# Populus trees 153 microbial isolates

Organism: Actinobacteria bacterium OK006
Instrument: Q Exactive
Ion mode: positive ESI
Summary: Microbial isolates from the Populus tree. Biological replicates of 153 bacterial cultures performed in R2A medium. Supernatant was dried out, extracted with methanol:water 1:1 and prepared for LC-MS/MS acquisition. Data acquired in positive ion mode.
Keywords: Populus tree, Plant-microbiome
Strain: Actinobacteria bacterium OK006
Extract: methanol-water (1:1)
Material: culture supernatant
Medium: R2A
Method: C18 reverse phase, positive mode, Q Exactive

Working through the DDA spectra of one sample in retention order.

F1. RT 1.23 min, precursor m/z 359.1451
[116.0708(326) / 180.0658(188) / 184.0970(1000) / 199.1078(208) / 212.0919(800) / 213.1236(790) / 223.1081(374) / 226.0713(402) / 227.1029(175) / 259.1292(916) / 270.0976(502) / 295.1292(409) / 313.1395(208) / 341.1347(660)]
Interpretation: C15H23N2O8+; most likely C15H22N2O8 as [M+H]+. No structure assigned. Likely class: Carboxylic acids and derivatives. Confidence 1.00.
Annotated peaks: 116.0708 = C5H10NO2+; 180.0658 = C9H10NO3+; 184.0970 = C9H14NO3+; 199.1078 = C9H15N2O3+; 212.0919 = C10H14NO4+; 213.1236 = C10H17N2O3+; 223.1081 = C11H15N2O3+; 226.0713 = C10H12NO5+; 227.1029 = C10H15N2O4+; 259.1292 = C11H19N2O5+; 270.0976 = C12H16NO6+ (loss of C3H7NO2); 295.1292 = C14H19N2O5+ (loss of CH2O2 + H2O); 313.1395 = C14H21N2O6+ (loss of CH2O2); 341.1347 = C15H21N2O7+ (loss of H2O)

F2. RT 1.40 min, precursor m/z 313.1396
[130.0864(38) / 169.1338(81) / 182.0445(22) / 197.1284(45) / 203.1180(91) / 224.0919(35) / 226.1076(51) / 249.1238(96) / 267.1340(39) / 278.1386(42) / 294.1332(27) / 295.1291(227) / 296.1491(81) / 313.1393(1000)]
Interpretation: Ion formula probably C14H21N2O6+. Confidence 0.89.
Annotated peaks: 130.0864 = C6H12NO2+; 169.1338 = C9H17N2O+; 182.0445 = C8H8NO4+; 197.1284 = C10H17N2O2+; 203.1180 = C12H15N2O+; 224.0919 = C11H14NO4+ (loss of C3H7NO2); 226.1076 = C11H16NO4+ (loss of C3H5NO2); 249.1238 = C13H17N2O3+ (loss of CH2O2 + H2O); 267.1340 = C13H19N2O4+ (loss of CH2O2); 295.1291 = C14H19N2O5+ (loss of H2O); 313.1393 = precursor

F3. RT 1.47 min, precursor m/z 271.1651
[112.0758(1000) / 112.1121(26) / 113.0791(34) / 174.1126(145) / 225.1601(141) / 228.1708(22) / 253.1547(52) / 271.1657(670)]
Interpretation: C13H23N2O4+; most likely C13H22N2O4 as [M+H]+. No structure assigned. Likely class: Carboxylic acids and derivatives. Confidence 0.98.
Annotated peaks: 112.0758 = C6H10NO+; 174.1126 = C8H16NO3+ (loss of C5H7NO); 225.1601 = C12H21N2O2+ (loss of CH2O2); 253.1547 = C13H21N2O3+ (loss of H2O); 271.1657 = precursor

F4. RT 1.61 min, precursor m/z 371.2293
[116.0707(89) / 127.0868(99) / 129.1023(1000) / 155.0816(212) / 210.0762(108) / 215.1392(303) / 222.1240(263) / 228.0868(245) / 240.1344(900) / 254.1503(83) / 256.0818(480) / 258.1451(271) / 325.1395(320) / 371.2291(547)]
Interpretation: Ion formula C17H31N4O5+; adduct and structure open. Confidence 1.00.
Annotated peaks: 116.0707 = C5H10NO2+; 127.0868 = C6H11N2O+; 129.1023 = C6H13N2O+; 155.0816 = C7H11N2O2+; 210.0762 = C10H12NO4+; 215.1392 = C10H19N2O3+; 222.1240 = C11H16N3O2+; 228.0868 = C10H14NO5+; 240.1344 = C11H18N3O3+; 254.1503 = C12H20N3O3+; 258.1451 = C11H20N3O4+; 371.2291 = precursor

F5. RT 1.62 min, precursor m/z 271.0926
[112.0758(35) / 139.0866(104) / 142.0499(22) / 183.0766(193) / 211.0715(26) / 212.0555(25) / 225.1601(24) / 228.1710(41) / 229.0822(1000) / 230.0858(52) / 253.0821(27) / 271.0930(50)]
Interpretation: C11H15N2O6+; most likely C11H14N2O6 as [M+H]+. No structure assigned. Likely class: Carboxylic acids and derivatives. Confidence 0.89.
Annotated peaks: 139.0866 = C7H11N2O+; 183.0766 = C8H11N2O3+ (loss of C3H4O3); 229.0822 = C9H13N2O5+ (loss of C2H2O); 271.0930 = precursor

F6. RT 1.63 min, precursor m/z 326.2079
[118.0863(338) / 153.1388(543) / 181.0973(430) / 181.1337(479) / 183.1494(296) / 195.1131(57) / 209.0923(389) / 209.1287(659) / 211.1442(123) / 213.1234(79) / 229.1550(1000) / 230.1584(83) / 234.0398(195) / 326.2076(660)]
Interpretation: C16H28N3O4+; most likely C16H27N3O4 as [M+H]+. No structure assigned. Confidence 0.98.
Annotated peaks: 118.0863 = C5H12NO2+; 153.1388 = C9H17N2+; 181.0973 = C9H13N2O2+; 181.1337 = C10H17N2O+; 183.1494 = C10H19N2O+; 195.1131 = C10H15N2O2+; 209.0923 = C10H13N2O3+; 209.1287 = C11H17N2O2+; 211.1442 = C11H19N2O2+; 213.1234 = C10H17N2O3+; 229.1550 = C11H21N2O3+ (loss of C5H7NO); 326.2076 = precursor

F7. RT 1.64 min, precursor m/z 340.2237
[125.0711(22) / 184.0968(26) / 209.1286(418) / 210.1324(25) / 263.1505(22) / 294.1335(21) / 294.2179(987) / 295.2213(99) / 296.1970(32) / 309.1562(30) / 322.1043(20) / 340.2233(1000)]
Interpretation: C17H30N3O4+; most likely C17H29N3O4 as [M+H]+. No structure assigned. Likely class: Carboxylic acids and derivatives. Confidence 0.96.
Annotated peaks: 209.1286 = C11H17N2O2+; 294.2179 = C16H28N3O2+ (loss of CH2O2); 340.2233 = precursor

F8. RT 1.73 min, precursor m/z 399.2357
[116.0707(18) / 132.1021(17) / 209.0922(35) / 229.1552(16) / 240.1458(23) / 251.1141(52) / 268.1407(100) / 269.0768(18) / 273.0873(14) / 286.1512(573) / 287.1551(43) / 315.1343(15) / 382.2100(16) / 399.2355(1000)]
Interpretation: C17H31N6O5+; most likely C17H30N6O5 as [M+H]+. No structure assigned. Confidence 0.97.
Annotated peaks: 209.0922 = C10H13N2O3+; 240.1458 = C10H18N5O2+; 251.1141 = C11H15N4O3+; 268.1407 = C11H18N5O3+; 286.1512 = C11H20N5O4+; 399.2355 = precursor
